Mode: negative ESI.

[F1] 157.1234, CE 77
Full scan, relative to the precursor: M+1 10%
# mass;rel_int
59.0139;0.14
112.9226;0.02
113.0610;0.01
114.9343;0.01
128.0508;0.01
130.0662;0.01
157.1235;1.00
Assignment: Ion C9H17O2-, likely [M-H]- of C9H18O2; structure open. Observed at 51 s.
Annotated peaks: 157.1235: precursor; 113.0610: C6H9O2- (C3H8 lost); 59.0139: C2H3O2- (C7H14 lost)

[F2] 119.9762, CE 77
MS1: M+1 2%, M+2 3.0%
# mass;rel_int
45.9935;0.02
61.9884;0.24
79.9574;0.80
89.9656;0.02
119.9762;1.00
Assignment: The ion is C2H2NO3S-. Observed at 52 s.

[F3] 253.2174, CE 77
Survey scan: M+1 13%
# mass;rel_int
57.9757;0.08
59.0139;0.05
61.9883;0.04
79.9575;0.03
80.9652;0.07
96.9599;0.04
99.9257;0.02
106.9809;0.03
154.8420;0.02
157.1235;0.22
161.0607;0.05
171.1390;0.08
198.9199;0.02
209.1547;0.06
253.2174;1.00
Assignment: The ion is C16H29O2-. Observed at 52 s.
Annotated peaks: 253.2174: precursor; 209.1547: C13H21O2- (C3H8 lost); 171.1390: C10H19O2- (C6H10 lost); 157.1235: C9H17O2- (C7H12 lost); 59.0139: C2H3O2- (C14H26 lost)

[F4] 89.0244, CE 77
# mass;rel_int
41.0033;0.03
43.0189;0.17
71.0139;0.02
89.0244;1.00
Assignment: The ion is C3H5O3-. Observed at 54 s.
Annotated peaks: 89.0244: precursor; 71.0139: C3H3O2- (H2O lost); 43.0189: C2H3O- (CH2O2 lost); 41.0033: C2HO- (CH4O2 lost)

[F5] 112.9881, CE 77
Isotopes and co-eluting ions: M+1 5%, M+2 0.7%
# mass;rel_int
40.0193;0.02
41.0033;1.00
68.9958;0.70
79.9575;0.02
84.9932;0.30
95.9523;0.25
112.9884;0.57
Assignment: Ion C4HO4-, likely [M-H]- of C4H2O4; structure open. Observed at 55 s.
Annotated peaks: 112.9884: precursor; 84.9932: C3HO3- (CO lost); 41.0033: C2HO- (C2O3 lost)
Chance of each structure for C4H2O4 [M-H]-: 1,4-dioxine-2,3-dione, O=c1occoc1=O (12%); O=C1C=C(O)OC1=O (in silico) (9%); 4-hydroxyfuran-2,3-dione, O=C1OC=C(O)C1=O (9%); none of these (70%)

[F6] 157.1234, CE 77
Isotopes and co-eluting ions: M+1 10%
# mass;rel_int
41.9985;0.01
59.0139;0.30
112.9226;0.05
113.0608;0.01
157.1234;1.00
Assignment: Ion C9H17O2-, likely [M-H]- of C9H18O2; structure open. Observed at 56 s.
Annotated peaks: 157.1234: precursor; 113.0608: C6H9O2- (C3H8 lost); 59.0139: C2H3O2- (C7H14 lost)

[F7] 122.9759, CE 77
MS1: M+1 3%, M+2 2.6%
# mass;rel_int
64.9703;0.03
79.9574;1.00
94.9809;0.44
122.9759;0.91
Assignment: Ion C2H3O4S-, likely [M-H]- of C2H4O4S; structure open. Likely class: Organic sulfonic acids and derivatives. Observed at 56 s.
Annotated peaks: 122.9759: precursor; 94.9809: CH3O3S- (CO lost)
Chance of each structure for C2H4O4S [M-H]-: Sulfoacetaldehyde, O=CCS(=O)(=O)O (48%); oxirane-2-sulfonic acid, O=S(=O)(O)C1CO1 (4%); none of these (48%)

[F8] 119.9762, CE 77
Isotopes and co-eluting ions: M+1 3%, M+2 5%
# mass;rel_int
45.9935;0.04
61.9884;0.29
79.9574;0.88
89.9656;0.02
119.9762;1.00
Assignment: The ion is C2H2NO3S-. Observed at 56 s.

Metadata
Source: Mus musculus
Instrument: Thermo orbitrap exploris 240
Preparation in this study: Cells extracted with cold methanol containing D8-Phe, chloroform/water partition, 10-kDa filtration of aqueous phase; HILIC (BEH Amide) Vanquish coupled to Orbitrap Exploris 240, negative mode.
This injection: treatment: unlabeled BCAA; genotype: control (empty vector); material: differentiated brown adipocytes; chromatography: HILIC; ACQUITY UPLC BEH Amide (100 × 2.1mm, 1.7um)
Project: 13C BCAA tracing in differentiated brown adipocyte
